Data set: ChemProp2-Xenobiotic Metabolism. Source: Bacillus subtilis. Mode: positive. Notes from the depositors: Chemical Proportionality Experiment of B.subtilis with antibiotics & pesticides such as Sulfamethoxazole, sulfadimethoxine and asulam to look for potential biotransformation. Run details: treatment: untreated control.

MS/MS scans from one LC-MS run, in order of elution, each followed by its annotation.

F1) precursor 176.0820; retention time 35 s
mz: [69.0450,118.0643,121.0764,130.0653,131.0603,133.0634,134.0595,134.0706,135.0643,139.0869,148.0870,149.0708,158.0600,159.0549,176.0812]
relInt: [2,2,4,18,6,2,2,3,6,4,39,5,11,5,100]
ion: ["C3H5N2+ (C6H5NO lost)",null,"C7H9N2+ (C2HNO lost)",null,"C8H7N2+ (CH3NO lost)",null,"C8H8NO+ (CH2N2 lost)",null,null,null,"C8H10N3+ (CO lost)","C8H9N2O+ (HCN lost)",null,"C9H7N2O+ (NH3 lost)","C9H10N3O+ (precursor)"]
Annotation: Composition C9H10N3O+; not identified further.

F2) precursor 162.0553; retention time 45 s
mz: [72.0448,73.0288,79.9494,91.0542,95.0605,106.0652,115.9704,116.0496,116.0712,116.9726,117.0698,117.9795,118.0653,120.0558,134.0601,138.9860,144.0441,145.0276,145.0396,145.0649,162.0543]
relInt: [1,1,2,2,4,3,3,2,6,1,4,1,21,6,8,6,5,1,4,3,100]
ion: [null,"C3H5O2+ (C6H3N lost)",null,"C7H7+ (C2HNO2 lost)",null,"C7H8N+ (C2O2 lost)",null,"C8H6N+ (CH2O2 lost)",null,null,null,null,"C8H8N+ (CO2 lost)",null,"C8H8NO+ (CO lost)",null,"C9H6NO+ (H2O lost)",null,null,null,"C9H8NO2+ (precursor)"]
Annotation: C9H8NO2+; most likely C9H7NO2 as [M+H]+. No structure assigned.

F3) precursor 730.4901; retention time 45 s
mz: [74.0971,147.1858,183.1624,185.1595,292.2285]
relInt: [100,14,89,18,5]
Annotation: Unknown.

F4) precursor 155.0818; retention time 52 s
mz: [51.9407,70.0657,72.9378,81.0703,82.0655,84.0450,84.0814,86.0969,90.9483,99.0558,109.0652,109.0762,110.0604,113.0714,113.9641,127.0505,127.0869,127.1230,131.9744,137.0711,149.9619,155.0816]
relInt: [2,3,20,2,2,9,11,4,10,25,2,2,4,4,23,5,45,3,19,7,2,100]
ion: [null,"C4H8N+ (C3H3NO2 lost)",null,"C6H9+ (CH2N2O2 lost)","C5H8N+ (C2H3NO2 lost)","C4H6NO+ (C3H5NO lost)","C5H10N+ (C2HNO2 lost)",null,null,"C4H7N2O+ (C3H4O lost)",null,"C6H9N2+ (CH2O2 lost)","C6H8NO+ (CH3NO lost)","C5H9N2O+ (C2H2O lost)",null,"C5H7N2O2+ (C2H4 lost)","C6H11N2O+ (CO lost)",null,null,"C7H9N2O+ (H2O lost)",null,"C7H11N2O2+ (precursor)"]
Annotation: Composition C7H11N2O2+; not identified further.

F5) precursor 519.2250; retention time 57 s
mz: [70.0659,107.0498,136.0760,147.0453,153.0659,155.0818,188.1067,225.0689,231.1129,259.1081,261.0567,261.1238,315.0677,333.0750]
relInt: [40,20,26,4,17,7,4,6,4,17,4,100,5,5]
ion: ["C4H8N+","C7H7O+","C8H10NO+","C9H7O2+","C7H9N2O2+","C7H11N2O2+","C12H14NO+",null,"C13H15N2O2+","C14H15N2O3+",null,"C14H17N2O3+",null,null]
Annotation: C28H31N4O6+; most likely C28H30N4O6 as [M+H]+. No structure assigned. Class: Carboxylic acids and derivatives.
